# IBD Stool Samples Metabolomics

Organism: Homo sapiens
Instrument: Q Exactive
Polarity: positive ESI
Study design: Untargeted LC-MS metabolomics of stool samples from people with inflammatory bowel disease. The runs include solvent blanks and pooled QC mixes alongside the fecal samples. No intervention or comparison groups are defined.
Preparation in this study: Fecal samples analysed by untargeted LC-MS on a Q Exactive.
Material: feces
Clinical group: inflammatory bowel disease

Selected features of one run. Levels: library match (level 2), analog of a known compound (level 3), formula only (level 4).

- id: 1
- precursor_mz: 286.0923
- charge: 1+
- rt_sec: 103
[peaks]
57.034 | 25
70.066 | 140 "C4H8N+"
72.081 | 33
84.081 | 44 "C5H10N+"
86.097 | 72 "C5H12N+"
87.044 | 46 "C4H7O2+"
91.889 | 54
105.055 | 34
116.071 | 272 "C5H10NO2+"
127.087 | 55
129.103 | 24
134.060 | 24
136.040 | 74 "C7H6NO2+"
136.076 | 25
139.184 | 25
143.118 | 54
144.066 | 30
153.043 | 32
154.050 | 225 "C7H8NO3+"
155.082 | 25
188.069 | 24
205.087 | 21
208.884 | 65
217.117 | 22
218.045 | 43 "C11H8NO4+ (CH8O3 lost)"
226.894 | 66
236.056 | 407 "C11H10NO5+ (CH6O2 lost)"
236.879 | 32
237.059 | 52
254.066 | 1000 "C11H12NO6+ (CH4O lost)"
255.070 | 122
264.873 | 74
268.083 | 36
268.097 | 36
269.056 | 37
286.092 | 86 "C12H16NO7+ precursor"
Call: C12H16NO7+; most likely C12H15NO7 as [M+H]+. No structure assigned.

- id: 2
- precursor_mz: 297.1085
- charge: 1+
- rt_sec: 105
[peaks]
56.050 | 30
70.065 | 11
74.060 | 1000 "C3H8NO+"
75.064 | 26
81.034 | 19
84.081 | 18
98.060 | 16
116.071 | 299 "C5H10NO2+"
117.074 | 13
126.055 | 60 "C6H8NO2+"
132.081 | 10
136.076 | 33
137.080 | 27
144.066 | 290 "C6H10NO3+"
145.069 | 21
154.050 | 23
191.118 | 177 "C11H15N2O+"
192.122 | 42
254.150 | 43
255.154 | 17
Call: C13H17N2O6+; most likely C13H16N2O6 as [M+H]+. No structure assigned.

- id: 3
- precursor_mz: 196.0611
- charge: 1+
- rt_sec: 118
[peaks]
108.045 | 60 "C6H6NO+ (C3H4O3 lost)"
110.060 | 30
136.040 | 573 "C7H6NO2+ (C2H4O2 lost)"
137.043 | 43
152.071 | 54 "C8H10NO2+ (CO2 lost)"
154.050 | 28
178.050 | 1000 "C9H8NO3+ (H2O lost)"
179.054 | 105
196.061 | 417 "C9H10NO4+ precursor"
Call: Composition C9H10NO4+; not identified further.

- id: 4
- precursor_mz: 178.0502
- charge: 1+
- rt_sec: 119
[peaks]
80.050 | 110 "C5H6N+ (C4H2O3 lost)"
81.034 | 58 "C5H5O+ (C4H3NO2 lost)"
108.045 | 655 "C6H6NO+ (C3H2O2 lost)"
109.029 | 30 "C6H5O2+ (C3H3NO lost)"
109.048 | 41
122.060 | 47 "C7H8NO+ (C2O2 lost)"
136.040 | 572 "C7H6NO2+ (C2H2O lost)"
137.024 | 26
137.043 | 44
150.055 | 110 "C8H8NO2+ (CO lost)"
151.058 | 9
154.050 | 43
168.066 | 10
178.050 | 1000 "C9H8NO3+ precursor"
Call: Composition C9H8NO3+; not identified further. Likely class: Benzene and substituted derivatives.

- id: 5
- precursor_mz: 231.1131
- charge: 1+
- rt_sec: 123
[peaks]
56.050 | 14 "C3H6N+"
72.081 | 16
74.024 | 60 "C2H4NO2+"
102.055 | 25 "C4H8NO2+"
130.066 | 161 "C9H8N+ indolylmethyl (quinolinium)"
131.069 | 17
132.081 | 11 "C9H10N+ (C4H5NO2 lost)"
143.073 | 19
144.081 | 67 "C10H10N+ (C3H5NO2 lost)"
146.060 | 107 "C9H8NO+ (C4H7NO lost)"
154.065 | 65 "C11H8N+ (C2H7NO2 lost)"
157.089 | 25
158.097 | 1000 "C11H12N+ (C2H3NO2 lost)"
159.100 | 119
168.081 | 181 "C12H10N+ (CH5NO2 lost)"
169.084 | 21
170.097 | 19 "C12H12N+ (CH3NO2 lost)"
185.108 | 20 "C12H13N2+ (CH2O2 lost)"
187.124 | 14 "C12H15N2+ (CO2 lost)"
188.071 | 301 "C11H10NO2+ (C2H5N lost)"
189.074 | 37
196.076 | 21 "C13H10NO+ (H2O + NH3 lost)"
214.087 | 302 "C13H12NO2+ (NH3 lost)"
215.090 | 38
231.113 | 167 "C13H15N2O2+ precursor"
Call: Level 2: Tetrahydroharman-3-carboxylic acid | C13H14N2O2 | [M+H]+ | CC1NC(C(=O)O)Cc2c1[nH]c1ccccc21 No standard was run, so an isomer is possible. (Harmala alkaloids)

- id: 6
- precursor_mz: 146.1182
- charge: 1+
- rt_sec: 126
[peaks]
55.055 | 196 "C4H7+ (C3H9NO2 lost)"
56.965 | 170
58.066 | 31 "C3H8N+ (C4H8O2 lost)"
59.050 | 31 "C3H7O+ (C4H9NO lost)"
60.081 | 44 "C3H10N+ (C4H6O2 lost)"
64.928 | 44
72.045 | 21
72.081 | 49 "C4H10N+ (C3H6O2 lost)"
81.034 | 20
83.049 | 79 "C5H7O+ (C2H9NO lost)"
84.045 | 114 "C4H6NO+ (C3H10O lost)"
84.081 | 309 "C5H10N+ (C2H6O2 lost)"
85.065 | 18
86.060 | 30 "C4H8NO+ (C3H8O lost)"
86.097 | 130 "C5H12N+ (C2H4O2 lost)"
87.044 | 54 "C4H7O2+ (C3H9N lost)"
88.039 | 24 "C3H6NO2+ (C4H10 lost)"
91.054 | 19
97.008 | 38
100.076 | 68 "C5H10NO+ (C2H6O lost)"
100.112 | 296 "C6H14N+ (CH2O2 lost)"
101.060 | 578 "C5H9O2+ (C2H7N lost)"
101.116 | 23
102.055 | 43 "C4H8NO2+ (C3H8 lost)"
102.063 | 39
105.954 | 100
111.044 | 19
118.065 | 83
120.045 | 22
123.965 | 336
128.020 | 29
128.071 | 38
128.107 | 167 "C7H14NO+ (H2O lost)"
130.050 | 47
130.087 | 123 "C6H12NO2+ (CH4 lost)"
146.118 | 1000 "C7H16NO2+ precursor"
Call: Composition C7H16NO2+; not identified further.

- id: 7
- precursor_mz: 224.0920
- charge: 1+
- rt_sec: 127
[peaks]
84.081 | 29
86.097 | 180
93.070 | 30
110.060 | 61 "C6H8NO+"
113.964 | 38
121.065 | 30
129.103 | 22
132.081 | 29
134.060 | 30
141.959 | 46
153.042 | 278 "C7H7NO3+•"
154.050 | 26
155.975 | 45
156.983 | 24
159.970 | 30
160.076 | 114 "C10H10NO+ (CH2O2 + H2O lost)"
162.092 | 122 "C10H12NO+ (CH2O3 lost)"
164.034 | 152 "C8H6NO3+ (C3H8O lost)"
164.071 | 27
165.055 | 37
166.050 | 79 "C8H8NO3+ (C3H6O lost)"
177.957 | 28
178.087 | 28
179.071 | 27
179.118 | 62
180.066 | 41 "C9H10NO3+ (C2H4O lost)"
180.102 | 38
188.071 | 450 "C11H10NO2+ (2 H2O lost)"
189.074 | 49
200.973 | 46
206.082 | 1000 "C11H12NO3+ (H2O lost)"
207.065 | 30
207.085 | 124
208.061 | 42 "C10H10NO4+ (CH4 lost)"
208.098 | 21
224.092 | 441 "C11H14NO4+ precursor"
Call: C11H14NO4+; most likely C11H13NO4 as [M+H]+. No structure assigned.

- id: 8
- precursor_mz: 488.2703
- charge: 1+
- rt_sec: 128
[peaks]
70.066 | 371
72.081 | 384
73.065 | 107 "C4H9O+"
81.034 | 149 "C5H5O+"
84.045 | 117
84.081 | 228
85.029 | 149 "C4H5O2+"
86.097 | 1000
87.044 | 84 "C4H7O2+"
97.029 | 308 "C5H5O2+"
99.044 | 256 "C5H7O2+"
101.060 | 128 "C5H9O2+"
109.029 | 99 "C6H5O2+"
110.072 | 96
111.044 | 241 "C6H7O2+"
116.071 | 89
118.087 | 120
125.060 | 119 "C7H9O2+"
127.039 | 82 "C6H7O3+"
129.055 | 156 "C6H9O3+"
129.103 | 200
130.050 | 94
135.066 | 105 "C5H11O4+"
141.055 | 622 "C7H9O3+"
143.071 | 316 "C7H11O3+"
153.076 | 143 "C5H13O5+"
155.071 | 512 "C8H11O3+"
159.066 | 91 "C7H11O4+"
173.081 | 342 "C8H13O4+"
183.113 | 95
205.108 | 84 "C9H17O5+"
215.139 | 142
229.118 | 180
229.155 | 107
243.134 | 179
245.186 | 94
Call: Composition C20H42NO12+; not identified further. Likely class: Organooxygen compounds.
